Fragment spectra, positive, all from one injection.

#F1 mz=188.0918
> 50 % at m/z 84.045 [C4H6NO+]	128.071 [C6H10NO2+].
20–50 % at m/z 83.050 [C5H7O+]	111.044 [C6H7O2+]	126.055 [C6H8NO2+]	146.081 [C6H12NO3+]	170.081 [C8H12NO3+].
5–20 % at m/z 85.029 [C4H5O2+]	86.061 [C4H8NO+]	96.045 [C5H6NO+]	110.060 [C6H8NO+]	114.055 [C5H8NO2+]	156.065 [C7H10NO3+]	188.092 [C8H14NO4+ (precursor)].
Annotation: Ion formula C8H14NO4+; adduct and structure open. Class: Organooxygen compounds. May be an in-source fragment. RT = 1.1 min

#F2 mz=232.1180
> 50 % at m/z 83.050 [C5H7O+]	84.045 [C4H6NO+]	85.029 [C4H5O2+]	111.044 [C6H7O2+]	126.055 [C6H8NO2+]	138.055 [C7H8NO2+]	140.071 [C7H10NO2+].
20–50 % at m/z 86.061 [C4H8NO+]	98.061 [C5H8NO+]	104.071 [C4H10NO2+]	128.071 [C6H10NO2+]	129.055 [C6H9O3+]	154.050 [C7H8NO3+]	214.106.
Annotation: Ion formula C10H18NO5+; adduct and structure open. RT = 1.1 min

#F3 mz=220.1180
> 50 % at m/z 128.071 [C6H10NO2+]	170.081 [C8H12NO3+]	188.092 [C8H14NO4+].
20–50 % at m/z 83.050 [C5H7O+]	84.045 [C4H6NO+]	110.060 [C6H8NO+]	111.044 [C6H7O2+]	126.055 [C6H8NO2+]	146.081 [C6H12NO3+].
5–20 % at m/z 82.066 [C5H8N+]	85.029 [C4H5O2+]	86.061 [C4H8NO+]	100.076 [C5H10NO+]	152.071 [C8H10NO2+].
Annotation: C9H18NO5+; most likely C9H17NO5 as [M+H]+. No structure assigned. Class: Organooxygen compounds. RT = 1.1 min

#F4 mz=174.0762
> 50 % at m/z 132.066 [C5H10NO3+].
20–50 % at m/z 100.040 [C4H6NO2+]	114.055 [C5H8NO2+]	142.050 [C6H8NO3+].
5–20 % at m/z 86.061 [C4H8NO+]	96.045 [C5H6NO+]	128.071 [C6H10NO2+]	156.066 [C7H10NO3+]	174.076 [C7H12NO4+ (precursor)].
≤ 5 % at m/z 88.076 [C4H10NO+]	97.029 [C5H5O2+]	98.061 [C5H8NO+]	115.039 [C5H7O3+]	118.050 [C4H8NO3+].
Annotation: C7H12NO4+; most likely C7H11NO4 as [M+H]+. No structure assigned. RT = 1.1 min

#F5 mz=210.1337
> 50 % at m/z 85.029 [C4H5O2+]	87.045 [C4H7O2+].
20–50 % at m/z 83.050 [C5H7O+]	99.045 [C5H7O2+]	143.070 [C7H11O3+]	161.081 [C7H13O4+].
5–20 % at m/z 85.065 [C5H9O+]	101.024 [C4H5O3+]	101.060 [C5H9O2+]	111.044 [C6H7O2+]	113.060 [C6H9O2+]	115.076 [C6H11O2+]	129.055 [C6H9O3+]	143.034.
Annotation: C8H20NO5+; most likely C8H16O5 as [M+NH4]+. No structure assigned. Class: Organooxygen compounds. RT = 1.2 min

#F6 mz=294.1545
> 50 % at m/z 262.129 [C11H20NO6+].
20–50 % at m/z 111.045 [C6H7O2+]	134.060 [C8H8NO+]	138.055 [C7H8NO2+]	144.066 [C6H10NO3+]	244.118 [C11H18NO5+].
5–20 % at m/z 83.050 [C5H7O+]	126.055 [C6H8NO2+]	128.071 [C6H10NO2+]	168.066	184.097 [C9H14NO3+]	196.061 [C9H10NO4+]	212.092 [C10H14NO4+]	221.117.
Annotation: C12H24NO7+; most likely C12H23NO7 as [M+H]+. No structure assigned. Class: Organooxygen compounds. RT = 1.2 min

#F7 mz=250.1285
> 50 % at m/z 126.055 [C6H8NO2+]	138.055 [C7H8NO2+]	158.081 [C7H12NO3+]	182.081 [C9H12NO3+]	200.092 [C9H14NO4+]	218.102 [C9H16NO5+].
20–50 % at m/z 84.045 [C4H6NO+]	98.061 [C5H8NO+]	111.044 [C6H7O2+]	124.076 [C7H10NO+]	140.071 [C7H10NO2+]	141.055 [C7H9O3+]	168.066 [C8H10NO3+]	232.099.
Annotation: C10H20NO6+; most likely C10H19NO6 as [M+H]+. No structure assigned. Class: Organooxygen compounds. RT = 1.2 min

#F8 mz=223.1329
> 50 % at m/z 123.081.
20–50 % at m/z 101.060 [C5H9O2+].
5–20 % at m/z 149.096 [C10H13O+]	223.133 [C13H19O3+ (precursor)].
Annotation: Ion formula C13H19O3+; adduct and structure open. RT = 1.2 min

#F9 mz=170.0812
> 50 % at m/z 111.044 [C6H7O2+]	128.071 [C6H10NO2+].
20–50 % at m/z 82.066 [C5H8N+]	83.050 [C5H7O+]	84.045 [C4H6NO+]	110.060 [C6H8NO+].
5–20 % at m/z 86.061 [C4H8NO+]	98.061 [C5H8NO+]	100.076 [C5H10NO+]	124.076 [C7H10NO+]	138.055 [C7H8NO2+]	138.091	152.071 [C8H10NO2+]	170.082 [C8H12NO3+ (precursor)].
Annotation: Ion formula C8H12NO3+; adduct and structure open. May be an in-source fragment. RT = 1.3 min

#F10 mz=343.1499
> 50 % at m/z 343.151 [C15H23N2O7+ (precursor)].
5–20 % at m/z 255.098 [C11H15N2O5+]	282.121 [C13H18N2O5+•]	283.128	297.108 [C13H17N2O6+]	297.145 [C14H21N2O5+]	310.116 [C14H18N2O6+•]	328.127 [C14H20N2O7+•].
≤ 5 % at m/z 85.029 [C4H5O2+]	247.109 [C13H15N2O3+]	253.118	284.137 [C13H20N2O5+•]	326.089	326.128.
Annotation: C15H23N2O7+; most likely C15H22N2O7 as [M+H]+. No structure assigned. Class: Carboxylic acids and derivatives. RT = 1.3 min

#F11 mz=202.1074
> 50 % at m/z 84.045 [C4H6NO+]	99.045 [C5H7O2+]	125.060 [C7H9O2+]	128.071 [C6H10NO2+]	142.086 [C7H12NO2+]	202.107 [C9H16NO4+ (precursor)].
20–50 % at m/z 75.045 [C3H7O2+]	83.050 [C5H7O+]	97.065 [C6H9O+]	98.061 [C5H8NO+]	111.044 [C6H7O2+]	124.076 [C7H10NO+]	126.055 [C6H8NO2+]	140.071 [C7H10NO2+].
Annotation: Ion formula C9H16NO4+; adduct and structure open. May be an in-source fragment. RT = 1.3 min

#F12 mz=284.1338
> 50 % at m/z 127.039 [C6H7O3+].
5–20 % at m/z 95.013 [C5H3O2+]	97.029 [C5H5O2+]	103.039 [C4H7O3+]	139.039 [C7H7O3+]	167.034 [C8H7O4+]	185.045 [C8H9O5+]	199.060 [C9H11O5+]	235.081 [C9H15O7+]	239.149.
≤ 5 % at m/z 89.060 [C4H9O2+]	115.039 [C5H7O3+].
Annotation: C10H22NO8+; most likely C10H18O8 as [M+NH4]+. No structure assigned. Class: Organooxygen compounds. RT = 1.4 min.
Chance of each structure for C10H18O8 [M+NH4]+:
- COC(=O)C1(OC)CC(O)C(O)C(C(O)CO)O1 (in silico) (16%)
- COC1(C(=O)O)CC(O)CC(C(O)C(O)CO)O1 (4%)
- other (80%)

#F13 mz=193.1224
> 50 % at m/z 193.122 [C12H17O2+ (precursor)].
20–50 % at m/z 135.081.
5–20 % at m/z 178.099 [C11H14O2+•].
≤ 5 % at m/z 85.029 [C4H5O2+]	87.045 [C4H7O2+]	98.069	101.024	115.039	136.088	162.104.
Annotation: Ion formula C12H17O2+; adduct and structure open. RT = 1.4 min

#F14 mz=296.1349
> 50 % at m/z 296.136 [C11H22NO8+ (precursor)].
5–20 % at m/z 97.029 [C5H5O2+]	127.039 [C6H7O3+]	187.060 [C8H11O5+].
≤ 5 % at m/z 85.029 [C4H5O2+]	99.045 [C5H7O2+]	103.040 [C4H7O3+]	109.029 [C6H5O2+]	141.055 [C7H9O3+]	169.050 [C8H9O4+]	219.087 [C9H15O6+]	247.083 [C10H15O7+]	250.143	278.104.
Annotation: C11H22NO8+; most likely C11H18O8 as [M+NH4]+. No structure assigned. RT = 1.4 min

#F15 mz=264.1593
> 50 % at m/z 264.160 [C15H22NO3+ (precursor)].
5–20 % at m/z 84.045 [C4H6NO+]	126.055 [C6H8NO2+]	232.117.
≤ 5 % at m/z 85.029 [C4H5O2+]	110.061 [C6H8NO+]	111.045 [C6H7O2+]	127.039 [C6H7O3+]	128.071 [C6H10NO2+]	138.055 [C7H8NO2+]	154.050 [C7H8NO3+]	196.061	214.107	246.112.
Annotation: Ion formula C15H22NO3+; adduct and structure open. RT = 1.4 min

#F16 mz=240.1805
> 50 % at m/z 89.060 [C4H9O2+]	99.045 [C5H7O2+]	195.123 [C8H19O5+].
20–50 % at m/z 85.029 [C4H5O2+]	87.045 [C4H7O2+]	127.039	133.086	141.055	159.065	173.081.
5–20 % at m/z 81.034 [C5H5O+]	113.060 [C6H9O2+]	117.055 [C5H9O3+]	124.084.
Annotation: C10H26NO5+; most likely C10H22O5 as [M+NH4]+. No structure assigned. RT = 1.4 min

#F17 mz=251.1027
> 50 % at m/z 101.060 [C5H9O2+]	123.081	251.103 [C12H15N2O4+ (precursor)].
5–20 % at m/z 122.073 [C8H10O+•]	161.107 [C10H13N2+]	189.103 [C11H13N2O+]	193.086 [C11H13O3+]	205.123	233.094	233.118	233.129.
≤ 5 % at m/z 162.104	191.106.
Annotation: Ion formula C12H15N2O4+; adduct and structure open. RT = 1.6 min

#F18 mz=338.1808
> 50 % at m/z 160.097 [C7H14NO3+]	306.155 [C13H24NO7+].
20–50 % at m/z 98.060 [C5H8NO+]	130.086 [C6H12NO2+]	146.082 [C6H12NO3+]	320.118	321.108.
5–20 % at m/z 82.066 [C5H8N+]	84.045 [C4H6NO+]	99.045 [C5H7O2+]	112.076 [C6H10NO+]	142.087 [C7H12NO2+]	288.144	321.143.
Annotation: C14H28NO8+; most likely C14H27NO8 as [M+H]+. No structure assigned. Class: Organooxygen compounds. RT = 1.6 min

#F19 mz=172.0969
> 50 % at m/z 109.065 [C7H9O+].
5–20 % at m/z 95.050 [C6H7O+]	96.045 [C5H6NO+]	112.076 [C6H10NO+]	113.060 [C6H9O2+]	155.070 [C8H11O3+]	172.097 [C8H14NO3+ (precursor)].
≤ 5 % at m/z 154.086 [C8H12NO2+].
Annotation: Ion formula C8H14NO3+; adduct and structure open. RT = 1.6 min.
Chance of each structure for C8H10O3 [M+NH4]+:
- (2-methylfuran-3-yl)methyl acetate, CC(=O)OCc1ccoc1C (19%)
- other (81%)

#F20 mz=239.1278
> 50 % at m/z 117.055 [C5H9O3+]	123.081.
20–50 % at m/z 89.060 [C4H9O2+].
5–20 % at m/z 85.029 [C4H5O2+]	133.086	221.116.
≤ 5 % at m/z 103.040 [C4H7O3+].
Annotation: C13H19O4+; most likely C13H18O4 as [M+H]+. No structure assigned. RT = 1.6 min

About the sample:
Source given for the study: environmental samples
MS platform: Q Exactive
Extract: solid-phase extraction, PPL cartridge
Material: seawater dissolved organic matter
Setting: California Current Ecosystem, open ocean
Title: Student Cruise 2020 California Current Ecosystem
